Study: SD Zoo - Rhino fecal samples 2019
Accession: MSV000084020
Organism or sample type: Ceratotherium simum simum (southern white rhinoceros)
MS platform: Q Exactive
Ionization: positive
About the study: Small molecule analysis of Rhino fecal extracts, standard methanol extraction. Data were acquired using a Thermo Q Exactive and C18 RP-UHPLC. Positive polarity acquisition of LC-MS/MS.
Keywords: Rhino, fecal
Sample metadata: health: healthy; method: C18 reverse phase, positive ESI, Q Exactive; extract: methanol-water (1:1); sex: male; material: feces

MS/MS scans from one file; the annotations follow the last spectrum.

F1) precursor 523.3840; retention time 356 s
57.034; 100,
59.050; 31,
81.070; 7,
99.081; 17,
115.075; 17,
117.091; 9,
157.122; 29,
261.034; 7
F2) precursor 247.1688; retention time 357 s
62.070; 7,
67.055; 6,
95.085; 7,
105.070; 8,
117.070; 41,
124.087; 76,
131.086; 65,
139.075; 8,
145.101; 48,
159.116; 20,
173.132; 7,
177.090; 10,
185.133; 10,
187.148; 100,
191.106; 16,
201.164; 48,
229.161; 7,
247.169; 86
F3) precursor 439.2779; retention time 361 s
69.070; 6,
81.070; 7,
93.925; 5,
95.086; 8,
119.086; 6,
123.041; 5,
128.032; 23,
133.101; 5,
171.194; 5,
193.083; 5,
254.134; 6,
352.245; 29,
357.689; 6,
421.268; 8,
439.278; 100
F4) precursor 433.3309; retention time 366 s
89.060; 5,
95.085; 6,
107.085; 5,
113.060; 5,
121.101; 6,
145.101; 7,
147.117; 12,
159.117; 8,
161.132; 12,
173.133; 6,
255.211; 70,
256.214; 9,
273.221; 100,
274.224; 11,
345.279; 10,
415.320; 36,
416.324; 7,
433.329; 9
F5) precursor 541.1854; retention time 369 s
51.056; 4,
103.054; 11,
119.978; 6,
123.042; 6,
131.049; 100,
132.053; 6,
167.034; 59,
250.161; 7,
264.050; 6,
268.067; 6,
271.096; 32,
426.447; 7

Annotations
F1 (523.3840): The ion is C27H55O9+. Class: Organooxygen compounds.
Fragment ions: 57.034 = C3H5O+ | 59.050 = C3H7O+ | 81.070 = C6H9+ | 99.081 = C6H11O+ | 115.075 = C6H11O2+ | 117.091 = C6H13O2+ | 157.122 = C9H17O2+
F2 (247.1688): The ion is C16H23O2+.
Fragment ions: 67.055 = C5H7+ (loss of C11H16O2) | 95.085 = C7H11+ (loss of C9H12O2) | 105.070 = C8H9+ (loss of C8H14O2) | 117.070 = C9H9+ (loss of C7H14O2) | 131.086 = C10H11+ (loss of C6H12O2) | 139.075 = C8H11O2+ (loss of C8H12) | 145.101 = C11H13+ (loss of C5H10O2) | 159.116 = C12H15+ (loss of C4H8O2) | 173.132 = C13H17+ (loss of C3H6O2) | 177.090 = C11H13O2+ (loss of C5H10) | 185.133 = C14H17+ (loss of C2H6O2) | 187.148 = C14H19+ (loss of C2H4O2) | 191.106 = C12H15O2+ (loss of C4H8) | 201.164 = C15H21+ (loss of CH2O2) | 247.169 = precursor
F3 (439.2779): Ion C21H40N2NaO6+, likely [M+Na]+ of C21H40N2O6; structure open. Class: Carboxylic acids and derivatives.
Fragment ions: 69.070 = C5H9+ | 81.070 = C6H9+ | 95.086 = C7H11+ | 119.086 = C9H11+ | 123.041 = C5H8NaO2+ | 128.032 = C3H7NNaO3+ | 133.101 = C10H13+ | 193.083 = C9H14NaO3+ | 352.245 = C18H35NNaO4+ (loss of C3H5NO2) | 421.268 = C21H38N2NaO5+ (loss of H2O) | 439.278 = precursor
Chance of each structure for C21H40N2O6 [M+Na]+: CCCCCCCCCCCCCC(O)CC(=O)NCC(=O)NC(CO)C(=O)O (in silico) 0.06 | CC(C)CCCCCCCCCCC(O)CC(=O)NCC(=O)NC(CO)C(=O)O (in silico) 0.05 | CC(C)CCCCCCCCCCCC(=O)NC(CO)C(=O)NC(CO)C(=O)O (in silico) 0.04 | something else 0.85
F4 (433.3309): Ion C27H45O4+, likely [M+H]+ of C27H44O4; structure open.
Fragment ions: 95.085 = C7H11+ | 107.085 = C8H11+ | 113.060 = C6H9O2+ | 121.101 = C9H13+ | 145.101 = C11H13+ | 147.117 = C11H15+ | 159.117 = C12H15+ | 161.132 = C12H17+ | 173.133 = C13H17+ | 255.211 = C19H27+ (loss of C8H18O4) | 273.221 = C19H29O+ (loss of C8H16O3) | 345.279 = C23H37O2+ (loss of C4H8O2) | 415.320 = C27H43O3+ (loss of H2O) | 433.329 = precursor
F5 (541.1854): The ion is C32H29O8+.
Fragment ions: 103.054 = C8H7+ | 131.049 = C9H7O+ | 167.034 = C8H7O4+ | 271.096 = C16H15O4+
Chance of each structure for C16H14O4 [2M+H]+: 5-hydroxy-7-methoxy-2-phenyl-2,3-dihydrochromen-4-one, COc1cc(O)c2c(c1)OC(c1ccccc1)CC2=O 0.16 | Alpinetin, COc1cc(O)cc2c1C(=O)CC(c1ccccc1)O2 0.13 | 1-(2,4-dihydroxy-5-methoxyphenyl)-3-phenylprop-2-en-1-one, COc1cc(C(=O)C=Cc2ccccc2)c(O)cc1O 0.04 | something else 0.67
